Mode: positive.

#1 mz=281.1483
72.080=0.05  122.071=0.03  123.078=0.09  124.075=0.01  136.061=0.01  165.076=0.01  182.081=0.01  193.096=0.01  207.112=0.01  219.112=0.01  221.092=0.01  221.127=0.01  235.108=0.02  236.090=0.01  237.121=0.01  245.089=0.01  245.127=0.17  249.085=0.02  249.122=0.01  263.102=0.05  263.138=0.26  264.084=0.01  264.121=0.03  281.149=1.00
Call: Composition C14H21N2O4+; not identified further. (p = 1.00). Elutes at 110 s.
Peaks:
72.080 C4H10N+
182.081 C9H12NO3+
193.096 C10H13N2O2+
219.112 C12H15N2O2+
221.092 C11H13N2O3+
221.127 C12H17N2O2+
236.090 C12H14NO4+
245.127 C14H17N2O2+
263.138 C14H19N2O3+
264.121 C14H18NO4+
281.149 precursor

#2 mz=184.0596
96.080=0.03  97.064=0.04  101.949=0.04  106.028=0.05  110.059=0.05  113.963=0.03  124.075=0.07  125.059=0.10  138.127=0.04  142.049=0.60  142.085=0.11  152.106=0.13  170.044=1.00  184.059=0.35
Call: Ion C8H10NO4+, likely [M+H]+ of C8H9NO4; structure open. (p = 0.97). Elutes at 110 s.
Peaks:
106.028 C6H4NO+
110.059 C6H8NO+
125.059 C7H9O2+
142.049 C6H8NO3+
170.044 C7H8NO4+
184.059 precursor
Ranked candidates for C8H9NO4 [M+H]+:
methyl 5-(dihydroxymethyl)pyridine-2-carboxylate, COC(=O)c1ccc(C(O)O)cn1 12%
other 88%

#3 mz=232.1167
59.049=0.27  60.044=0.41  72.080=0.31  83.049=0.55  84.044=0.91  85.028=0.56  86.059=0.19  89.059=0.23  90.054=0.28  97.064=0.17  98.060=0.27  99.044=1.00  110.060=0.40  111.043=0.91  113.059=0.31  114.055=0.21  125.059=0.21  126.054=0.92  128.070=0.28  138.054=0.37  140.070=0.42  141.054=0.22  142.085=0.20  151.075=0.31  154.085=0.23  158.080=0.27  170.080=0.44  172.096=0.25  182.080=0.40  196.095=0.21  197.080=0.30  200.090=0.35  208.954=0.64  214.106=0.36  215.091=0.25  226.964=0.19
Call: Composition C10H18NO5+; not identified further. (p = 1.00). Elutes at 111 s.
Peaks:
59.049 C3H7O+
60.044 C2H6NO+
72.080 C4H10N+
83.049 C5H7O+
84.044 C4H6NO+
85.028 C4H5O2+
86.059 C4H8NO+
89.059 C4H9O2+
90.054 C3H8NO2+
97.064 C6H9O+
98.060 C5H8NO+
99.044 C5H7O2+
110.060 C6H8NO+
111.043 C6H7O2+
113.059 C6H9O2+
114.055 C5H8NO2+
125.059 C7H9O2+
126.054 C6H8NO2+
128.070 C6H10NO2+
138.054 C7H8NO2+
140.070 C7H10NO2+
141.054 C7H9O3+
142.085 C7H12NO2+
151.075 C9H11O2+
154.085 C8H12NO2+
158.080 C7H12NO3+
170.080 C8H12NO3+
172.096 C8H14NO3+
182.080 C9H12NO3+
196.095 C10H14NO3+
197.080 C10H13O4+
200.090 C9H14NO4+
214.106 C10H16NO4+
215.091 C10H15O5+

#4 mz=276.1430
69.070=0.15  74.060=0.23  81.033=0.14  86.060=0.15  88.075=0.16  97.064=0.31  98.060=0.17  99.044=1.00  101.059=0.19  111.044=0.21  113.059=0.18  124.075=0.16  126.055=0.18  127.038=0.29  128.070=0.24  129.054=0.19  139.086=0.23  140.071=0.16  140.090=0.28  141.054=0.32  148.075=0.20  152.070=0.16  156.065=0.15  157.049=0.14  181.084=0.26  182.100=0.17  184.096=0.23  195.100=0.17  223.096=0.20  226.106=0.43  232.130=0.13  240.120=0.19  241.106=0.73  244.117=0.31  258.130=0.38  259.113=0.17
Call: Ion formula probably C12H22NO6+. (p = 0.72). Elutes at 114 s.
Peaks:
69.070 C5H9+
74.060 C3H8NO+
81.033 C5H5O+
86.060 C4H8NO+
88.075 C4H10NO+
97.064 C6H9O+
98.060 C5H8NO+
99.044 C5H7O2+
101.059 C5H9O2+
111.044 C6H7O2+
113.059 C6H9O2+
124.075 C7H10NO+
126.055 C6H8NO2+
127.038 C6H7O3+
128.070 C6H10NO2+
129.054 C6H9O3+
140.071 C7H10NO2+
141.054 C7H9O3+
148.075 C9H10NO+
156.065 C7H10NO3+
157.049 C7H9O4+
181.084 C10H13O3+
184.096 C9H14NO3+
195.100 C11H15O3+
223.096 C12H15O4+
226.106 C11H16NO4+
241.106 C12H17O5+
244.117 C11H18NO5+

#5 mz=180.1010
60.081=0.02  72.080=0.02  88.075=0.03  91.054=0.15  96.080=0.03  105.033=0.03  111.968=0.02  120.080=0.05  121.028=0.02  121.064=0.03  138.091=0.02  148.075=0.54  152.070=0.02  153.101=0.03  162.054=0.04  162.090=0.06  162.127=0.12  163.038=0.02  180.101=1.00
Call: Composition C10H14NO2+; not identified further. (p = 1.00). Elutes at 114 s.
Peaks:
88.075 C4H10NO+
91.054 C7H7+
96.080 C6H10N+
105.033 C7H5O+
120.080 C8H10N+
121.028 C7H5O2+
121.064 C8H9O+
148.075 C9H10NO+
162.090 C10H12NO+
180.101 precursor

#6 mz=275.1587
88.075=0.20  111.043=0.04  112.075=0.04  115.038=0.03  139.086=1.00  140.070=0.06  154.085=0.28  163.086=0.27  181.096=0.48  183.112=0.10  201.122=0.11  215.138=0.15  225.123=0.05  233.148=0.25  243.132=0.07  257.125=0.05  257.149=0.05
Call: Composition C12H23N2O5+; not identified further. (p = 0.95). Elutes at 114 s.
Peaks:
88.075 C4H10NO+
139.086 C7H11N2O+
140.070 C7H10NO2+
154.085 C8H12NO2+
163.086 C9H11N2O+
181.096 C9H13N2O2+
183.112 C9H15N2O2+
201.122 C9H17N2O3+
215.138 C10H19N2O3+
225.123 C11H17N2O3+
233.148 C10H21N2O4+
243.132 C11H19N2O4+

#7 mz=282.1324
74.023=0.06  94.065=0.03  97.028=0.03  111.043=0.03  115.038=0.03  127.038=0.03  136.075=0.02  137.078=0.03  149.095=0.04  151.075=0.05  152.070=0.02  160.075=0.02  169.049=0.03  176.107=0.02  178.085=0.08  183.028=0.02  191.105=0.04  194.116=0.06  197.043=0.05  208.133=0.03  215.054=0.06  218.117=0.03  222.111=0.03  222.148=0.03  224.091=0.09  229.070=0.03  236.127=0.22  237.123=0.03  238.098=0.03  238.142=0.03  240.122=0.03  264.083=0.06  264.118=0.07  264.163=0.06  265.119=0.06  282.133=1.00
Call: Ion C14H20NO5+, likely [M+H]+ of C14H19NO5; structure open. (p = 0.95). Elutes at 116 s.
Peaks:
74.023 C2H4NO2+
94.065 C6H8N+
97.028 C5H5O2+
111.043 C6H7O2+
115.038 C5H7O3+
127.038 C6H7O3+
136.075 C8H10NO+
149.095 C10H13O+
151.075 C9H11O2+
152.070 C8H10NO2+
160.075 C10H10NO+
169.049 C8H9O4+
176.107 C11H14NO+
178.085 C10H12NO2+
183.028 C8H7O5+
191.105 C12H15O2+
194.116 C11H16NO2+
197.043 C9H9O5+
208.133 C12H18NO2+
218.117 C13H16NO2+
222.111 C12H16NO3+
224.091 C11H14NO4+
236.127 C13H18NO3+
238.142 C13H20NO3+
240.122 C12H18NO4+
282.133 precursor

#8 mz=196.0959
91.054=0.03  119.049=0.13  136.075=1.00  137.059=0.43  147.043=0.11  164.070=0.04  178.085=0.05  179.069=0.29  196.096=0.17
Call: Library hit: Tyrosine methyl ester; C10H13NO3; [M+H]+; COC(=O)C(N)Cc1ccc(O)cc1. Stereochemistry is not determined. Elutes at 118 s.
Peaks:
91.054 C7H7+ benzyl/tropylium
119.049 C8H7O+
136.075 C8H10NO+ tyrosine immonium
137.059 C8H9O2+
147.043 C9H7O2+
179.069 C10H11O3+
196.096 precursor

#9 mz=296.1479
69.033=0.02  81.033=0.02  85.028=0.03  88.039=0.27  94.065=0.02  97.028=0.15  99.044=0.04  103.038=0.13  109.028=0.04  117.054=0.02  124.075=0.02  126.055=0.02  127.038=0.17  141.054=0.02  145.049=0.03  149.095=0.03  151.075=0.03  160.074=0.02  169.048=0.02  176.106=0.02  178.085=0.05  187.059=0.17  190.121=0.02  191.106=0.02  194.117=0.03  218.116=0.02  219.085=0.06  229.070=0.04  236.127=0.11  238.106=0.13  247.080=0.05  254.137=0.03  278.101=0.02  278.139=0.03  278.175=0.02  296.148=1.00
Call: Composition C15H22NO5+; not identified further. (p = 1.00). Elutes at 118 s.
Peaks:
69.033 C4H5O+
81.033 C5H5O+
85.028 C4H5O2+
88.039 C3H6NO2+
94.065 C6H8N+
97.028 C5H5O2+
99.044 C5H7O2+
103.038 C4H7O3+
109.028 C6H5O2+
117.054 C5H9O3+
124.075 C7H10NO+
126.055 C6H8NO2+
127.038 C6H7O3+
141.054 C7H9O3+
145.049 C6H9O4+
149.095 C10H13O+
151.075 C9H11O2+
160.074 C10H10NO+
169.048 C8H9O4+
176.106 C11H14NO+
178.085 C10H12NO2+
187.059 C8H11O5+
190.121 C12H16NO+
191.106 C12H15O2+
194.117 C11H16NO2+
218.116 C13H16NO2+
236.127 C13H18NO3+
238.106 C12H16NO4+
254.137 C13H20NO4+
296.148 precursor

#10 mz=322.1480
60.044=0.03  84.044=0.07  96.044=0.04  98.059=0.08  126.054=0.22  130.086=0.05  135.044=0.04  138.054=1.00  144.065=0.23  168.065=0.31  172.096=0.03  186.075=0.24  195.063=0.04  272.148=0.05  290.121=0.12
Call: Ion C13H24NO8+, likely [M+H]+ of C13H23NO8; structure open. Class: Organooxygen compounds. (p = 0.97). Elutes at 119 s.
Peaks:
84.044 C4H6NO+
96.044 C5H6NO+
98.059 C5H8NO+
126.054 C6H8NO2+
130.086 C6H12NO2+
138.054 C7H8NO2+
144.065 C6H10NO3+
168.065 C8H10NO3+
186.075 C8H12NO4+
290.121 C12H20NO7+
Ranked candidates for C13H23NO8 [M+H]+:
COC(=O)C(C)OC1C(O)C(CO)OC(OC)C1NC(C)=O 30%
CC(=O)NC1C(OCCCCC(=O)O)OC(CO)C(O)C1O 3%
other 67%

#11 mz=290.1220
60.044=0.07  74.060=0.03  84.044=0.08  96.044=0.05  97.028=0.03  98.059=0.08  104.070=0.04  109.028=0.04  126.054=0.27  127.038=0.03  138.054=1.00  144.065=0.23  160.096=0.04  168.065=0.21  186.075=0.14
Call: Composition C12H20NO7+; not identified further. (p = 1.00). Elutes at 121 s.
Peaks:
60.044 C2H6NO+
84.044 C4H6NO+
96.044 C5H6NO+
98.059 C5H8NO+
104.070 C4H10NO2+
126.054 C6H8NO2+
138.054 C7H8NO2+
144.065 C6H10NO3+
168.065 C8H10NO3+
186.075 C8H12NO4+

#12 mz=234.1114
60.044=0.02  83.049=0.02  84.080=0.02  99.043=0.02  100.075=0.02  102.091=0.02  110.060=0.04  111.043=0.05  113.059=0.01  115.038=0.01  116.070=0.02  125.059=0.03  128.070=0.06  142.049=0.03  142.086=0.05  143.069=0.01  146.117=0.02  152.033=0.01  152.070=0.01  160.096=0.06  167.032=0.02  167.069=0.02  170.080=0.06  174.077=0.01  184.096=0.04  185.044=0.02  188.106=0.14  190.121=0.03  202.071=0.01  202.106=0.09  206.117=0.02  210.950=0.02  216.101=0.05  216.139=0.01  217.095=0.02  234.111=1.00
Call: Composition C13H16NO3+; not identified further. (p = 0.99). Elutes at 121 s.
Peaks:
60.044 C2H6NO+
83.049 C5H7O+
84.080 C5H10N+
99.043 C5H7O2+
100.075 C5H10NO+
102.091 C5H12NO+
110.060 C6H8NO+
111.043 C6H7O2+
113.059 C6H9O2+
115.038 C5H7O3+
116.070 C5H10NO2+
125.059 C7H9O2+
128.070 C6H10NO2+
142.049 C6H8NO3+
142.086 C7H12NO2+
143.069 C7H11O3+
152.033 C7H6NO3+
152.070 C8H10NO2+
167.069 C9H11O3+
170.080 C8H12NO3+
184.096 C9H14NO3+
188.106 C12H14NO+
190.121 C12H16NO+
206.117 C12H16NO2+
216.101 C13H14NO2+
234.111 precursor

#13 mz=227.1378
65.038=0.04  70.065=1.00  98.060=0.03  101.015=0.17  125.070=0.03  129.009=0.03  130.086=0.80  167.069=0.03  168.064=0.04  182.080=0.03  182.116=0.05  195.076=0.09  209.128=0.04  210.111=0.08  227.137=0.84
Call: Ion C11H19N2O3+, likely [M+H]+ of C11H18N2O3; structure open. (p = 0.95). Elutes at 121 s.
Peaks:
70.065 C4H8N+
130.086 C6H12NO2+
182.116 C10H16NO2+
210.111 C11H16NO3+
227.137 precursor

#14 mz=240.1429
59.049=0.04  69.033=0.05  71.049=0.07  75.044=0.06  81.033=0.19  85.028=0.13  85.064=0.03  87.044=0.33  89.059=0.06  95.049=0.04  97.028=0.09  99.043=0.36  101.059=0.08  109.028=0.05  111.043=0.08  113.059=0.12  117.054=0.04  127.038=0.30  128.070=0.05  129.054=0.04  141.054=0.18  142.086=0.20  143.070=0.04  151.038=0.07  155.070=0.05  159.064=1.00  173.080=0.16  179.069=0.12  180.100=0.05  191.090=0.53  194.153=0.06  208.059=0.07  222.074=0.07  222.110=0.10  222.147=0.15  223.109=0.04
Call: Ion C9H22NO6+, likely [M+NH4]+ of C9H18O6; structure open. (p = 0.95). Elutes at 122 s.
Peaks:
69.033 C4H5O+
71.049 C4H7O+
75.044 C3H7O2+
81.033 C5H5O+
85.028 C4H5O2+
87.044 C4H7O2+
89.059 C4H9O2+
97.028 C5H5O2+
99.043 C5H7O2+
101.059 C5H9O2+
109.028 C6H5O2+
111.043 C6H7O2+
113.059 C6H9O2+
117.054 C5H9O3+
127.038 C6H7O3+
141.054 C7H9O3+
155.070 C8H11O3+
159.064 C7H11O4+
173.080 C8H13O4+
191.090 C8H15O5+

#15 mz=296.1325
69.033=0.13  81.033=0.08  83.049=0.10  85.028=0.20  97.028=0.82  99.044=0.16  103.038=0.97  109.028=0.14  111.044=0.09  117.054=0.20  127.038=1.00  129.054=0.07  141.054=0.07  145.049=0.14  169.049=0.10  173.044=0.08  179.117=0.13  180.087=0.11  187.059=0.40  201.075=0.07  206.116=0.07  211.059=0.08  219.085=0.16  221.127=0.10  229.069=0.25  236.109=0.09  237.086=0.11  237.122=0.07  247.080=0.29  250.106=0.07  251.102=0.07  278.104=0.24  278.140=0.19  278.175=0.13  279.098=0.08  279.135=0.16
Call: Ion C11H22NO8+, likely [M+NH4]+ of C11H18O8; structure open. (p = 0.94). Elutes at 123 s.
Peaks:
69.033 C4H5O+
81.033 C5H5O+
83.049 C5H7O+
85.028 C4H5O2+
97.028 C5H5O2+
99.044 C5H7O2+
103.038 C4H7O3+
109.028 C6H5O2+
111.044 C6H7O2+
117.054 C5H9O3+
127.038 C6H7O3+
129.054 C6H9O3+
141.054 C7H9O3+
145.049 C6H9O4+
169.049 C8H9O4+
187.059 C8H11O5+
201.075 C9H13O5+
211.059 C10H11O5+
219.085 C9H15O6+
229.069 C10H13O6+
247.080 C10H15O7+

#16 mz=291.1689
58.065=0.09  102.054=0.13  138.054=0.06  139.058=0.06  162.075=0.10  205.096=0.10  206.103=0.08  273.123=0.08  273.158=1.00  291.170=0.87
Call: Ion C16H23N2O3+, likely [M+H]+ of C16H22N2O3; structure open. (p = 0.78). Elutes at 124 s.
Peaks:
58.065 C3H8N+
102.054 C4H8NO2+
138.054 C7H8NO2+
205.096 C11H13N2O2+
273.158 C16H21N2O2+
291.170 precursor

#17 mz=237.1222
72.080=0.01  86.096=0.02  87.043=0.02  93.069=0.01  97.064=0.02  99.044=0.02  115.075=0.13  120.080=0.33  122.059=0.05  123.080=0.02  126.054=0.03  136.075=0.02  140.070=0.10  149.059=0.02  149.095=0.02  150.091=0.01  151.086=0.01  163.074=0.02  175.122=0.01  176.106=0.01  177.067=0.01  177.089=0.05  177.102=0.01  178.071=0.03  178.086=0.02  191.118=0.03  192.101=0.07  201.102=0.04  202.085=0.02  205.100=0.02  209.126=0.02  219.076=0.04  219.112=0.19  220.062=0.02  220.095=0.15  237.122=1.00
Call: Ion C12H17N2O3+, likely [M+H]+ of C12H16N2O3; structure open. (p = 0.83). Elutes at 124 s.
Peaks:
72.080 C4H10N+
86.096 C5H12N+
87.043 C4H7O2+
93.069 C7H9+
97.064 C6H9O+
99.044 C5H7O2+
115.075 C6H11O2+
120.080 C8H10N+
122.059 C7H8NO+
123.080 C8H11O+
126.054 C6H8NO2+
136.075 C8H10NO+
140.070 C7H10NO2+
149.059 C9H9O2+
149.095 C10H13O+
150.091 C9H12NO+
151.086 C8H11N2O+
163.074 C10H11O2+
175.122 C11H15N2+
176.106 C11H14NO+
177.102 C10H13N2O+
178.086 C10H12NO2+
192.101 C11H14NO2+
201.102 C12H13N2O+
202.085 C12H12NO2+
219.112 C12H15N2O2+
220.095 C12H14NO3+
237.122 precursor

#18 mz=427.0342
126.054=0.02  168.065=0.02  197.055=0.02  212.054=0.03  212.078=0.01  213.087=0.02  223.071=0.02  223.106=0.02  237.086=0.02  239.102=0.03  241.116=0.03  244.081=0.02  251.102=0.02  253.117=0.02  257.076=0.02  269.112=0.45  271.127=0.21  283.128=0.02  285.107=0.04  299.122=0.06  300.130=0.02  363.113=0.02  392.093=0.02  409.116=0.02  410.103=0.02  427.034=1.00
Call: Unknown. Elutes at 126 s.

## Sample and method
Source given for the study: environmental samples
Preparation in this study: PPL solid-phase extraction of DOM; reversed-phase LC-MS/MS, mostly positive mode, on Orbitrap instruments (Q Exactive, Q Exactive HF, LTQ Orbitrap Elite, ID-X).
Sample metadata: material: algae extract 5% in marine DOM; extract: PPL solid-phase extraction; method: laboratory 30
Title: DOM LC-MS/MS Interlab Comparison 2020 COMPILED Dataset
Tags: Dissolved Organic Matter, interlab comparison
